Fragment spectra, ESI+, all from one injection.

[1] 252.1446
30-100% | 145.086 [C7H13O3+]
10-30% | 87.044 [C4H7O2+]	131.070 [C6H11O3+]	192.066	235.118 [C10H19O6+]
0-10% | 85.065	120.045	146.060	149.081 [C6H13O4+]	192.100	206.119	210.076	220.097	234.111
Assignment: Likely formula C10H18O6 ([M+NH4]+, ion C10H22NO6+). Confidence 0.98. Retention 5.4 min.

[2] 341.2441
30-100% | 341.244 [precursor]
10-30% | 161.107 [C10H13N2+]	175.123 [C11H15N2+]	189.139	206.142 [C12H18N2O+•]
0-10% | 133.076	135.092 [C8H11N2+]	137.107 [C8H13N2+]	146.096 [C10H12N+]	147.092 [C9H11N2+]	148.100 [C9H12N2+•]	160.100 [C10H12N2+•]	160.112 [C11H14N+]	162.115 [C10H14N2+•]	163.123 [C10H15N2+]	174.115 [C11H14N2+•]	176.107 [C11H14NO+]	177.139 [C11H17N2+]	188.131	190.147 [C12H18N2+•]	191.118	202.147	207.149 [C12H19N2O+]	220.157 [C13H20N2O+•]	223.181 [C13H23N2O+]	232.157	235.145	237.160 [C13H21N2O2+]	238.168 [C13H22N2O2+•]	247.181 [C15H23N2O+]	264.183 [C15H24N2O2+•]	265.191 [C15H25N2O2+]	282.194 [C15H26N2O3+•]	290.199 [C17H26N2O2+•]	305.223 [C18H29N2O2+]	323.233 [C18H31N2O3+]
Assignment: Likely formula C18H32N2O4 ([M+H]+, ion C18H33N2O4+). Confidence 0.75. Retention 5.5 min.
Structure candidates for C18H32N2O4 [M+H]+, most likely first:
- 0.29 CC(O)CN(CC(C)O)c1cccc(N(CC(C)O)CC(C)O)c1
- 0.05 CC(O)CN(CC(C)O)c1ccc(N(CC(C)O)CC(C)O)cc1
- 0.66 not listed

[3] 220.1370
30-100% | 97.101 [C7H13+]	125.096 [C8H13O+]	143.107 [C8H15O2+]	203.110 [C10H19O2S+]
10-30% | 83.086 [C6H11+]	146.060
0-10% | 79.054	81.070 [C6H9+]	107.086 [C8H11+]	115.058 [C6H11S+]	188.071	220.134 [precursor]
Assignment: Ion formula C10H22NO2S+; adduct and structure open. Likely class: Lactones. Confidence 0.96. Retention 5.5 min.

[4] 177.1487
30-100% | 101.096 [C6H13O+]
10-30% | 131.086	159.081
0-10% | 77.060	79.054	83.086 [C6H11+]	91.054	93.070 [C7H9+]	100.076	103.039	103.054	105.070	107.086 [C8H11+]	117.034	117.070	117.091	119.086	121.028	121.065	121.101	133.101	135.081	135.117	145.028	149.060	149.096	149.133	159.044	159.117	159.137
Assignment: Likely formula C9H20O3 ([M+H]+, ion C9H21O3+). Likely class: Organooxygen compounds. Confidence 0.90. Retention 5.5 min.

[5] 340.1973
30-100% | 101.060 [C5H9O2+]	117.055 [C5H9O3+]
10-30% | 131.070 [C6H11O3+]
0-10% | 103.075	161.081 [C7H13O4+]
Assignment: Likely formula C14H26O8 ([M+NH4]+, ion C14H30NO8+). Confidence 0.95. Retention 5.5 min.
Structure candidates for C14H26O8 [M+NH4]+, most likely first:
- 0.13 COC(=O)COCCOCCOCCOCCOCC(C)=O (in silico)
- 0.03 COC(=O)CCOCCOCCOCCOCCC(=O)OC
- 0.03 O=CCCOCCOCCOCCOCCOCCC(=O)O
- 0.81 not listed

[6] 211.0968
30-100% | 105.070 [C8H9+]	133.065 [C9H9O+]	151.076 [C9H11O2+]	165.091 [C10H13O2+]	179.070 [C10H11O3+]
10-30% | 79.054 [C6H7+]	91.054 [C7H7+]	93.070 [C7H9+]	95.049 [C6H7O+]	99.044 [C5H7O2+]	107.086 [C8H11+]	109.065 [C7H9O+]	113.023 [C5H5O3+]	119.049 [C8H7O+]	123.081 [C8H11O+]	133.101	135.081 [C9H11O+]	137.060 [C8H9O2+]	137.096 [C9H13O+]	161.060 [C10H9O2+]	193.086 [C11H13O3+]	193.122	211.097 [precursor]
0-10% | 81.070 [C6H9+]	85.029 [C4H5O2+]	95.086 [C7H11+]	109.101 [C8H13+]	111.044 [C6H7O2+]	119.086 [C9H11+]	122.032	147.117	151.112	165.128	175.112	179.106	197.081 [C10H13O4+]
Assignment: Ion formula C11H15O4+; adduct and structure open. Confidence 1.00. Retention 5.6 min.

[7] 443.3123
30-100% | 161.108 [C10H13N2+]	443.312 [precursor]
10-30% | 250.168 [C14H22N2O2+•]
0-10% | 133.076	137.107 [C8H13N2+]	145.076 [C9H9N2+]	146.084 [C9H10N2+•]	146.097 [C10H12N+]	147.092 [C9H11N2+]	148.100	159.092 [C10H11N2+]	160.100 [C10H12N2+•]	160.112 [C11H14N+]	173.107 [C11H13N2+]	174.115 [C11H14N2+•]	175.123 [C11H15N2+]	176.131 [C11H16N2+•]	187.123 [C12H15N2+]	188.131 [C12H16N2+•]	189.139 [C12H17N2+]	191.118 [C11H15N2O+]	191.154 [C12H19N2+]	205.134 [C12H17N2O+]	206.142 [C12H18N2O+•]	209.165 [C12H21N2O+]	215.155 [C14H19N2+]	233.165 [C14H21N2O+]	235.142	248.152	291.207	293.186	306.194	308.210 [C17H28N2O3+•]	309.218 [C17H29N2O3+]	367.260 [C20H35N2O4+]	425.301 [C23H41N2O5+]
Assignment: Best formula C23H42N2O6 as [M+H]+; not identified further. Retention 5.6 min.

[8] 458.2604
30-100% | 87.044 [C4H7O2+]	99.044 [C5H7O2+]	117.055 [C5H9O3+]
10-30% | 131.070 [C6H11O3+]	161.081 [C7H13O4+]
0-10% | 75.044 [C3H7O2+]	89.060 [C4H9O2+]	99.081	101.060 [C5H9O2+]	103.039 [C4H7O3+]	103.075	113.060	115.076 [C6H11O2+]	117.091	133.086	173.118 [C9H17O3+]	175.097 [C8H15O4+]	191.128	458.261 [precursor]
Assignment: Likely formula C19H36O11 ([M+NH4]+, ion C19H40NO11+). Likely class: Carboxylic acids and derivatives. Confidence 0.98. Retention 5.6 min.
Structure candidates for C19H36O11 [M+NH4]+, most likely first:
- 0.15 COC(=O)CCOCCOCCOCCOCCOCCOCCOCC(=O)OC
- 0.07 COC(=O)CCOCCOCCOCCOCCOCCOCCOCCC(=O)O
- 0.78 not listed

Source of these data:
Source given for the study: environmental samples
Instrument: Q Exactive
Study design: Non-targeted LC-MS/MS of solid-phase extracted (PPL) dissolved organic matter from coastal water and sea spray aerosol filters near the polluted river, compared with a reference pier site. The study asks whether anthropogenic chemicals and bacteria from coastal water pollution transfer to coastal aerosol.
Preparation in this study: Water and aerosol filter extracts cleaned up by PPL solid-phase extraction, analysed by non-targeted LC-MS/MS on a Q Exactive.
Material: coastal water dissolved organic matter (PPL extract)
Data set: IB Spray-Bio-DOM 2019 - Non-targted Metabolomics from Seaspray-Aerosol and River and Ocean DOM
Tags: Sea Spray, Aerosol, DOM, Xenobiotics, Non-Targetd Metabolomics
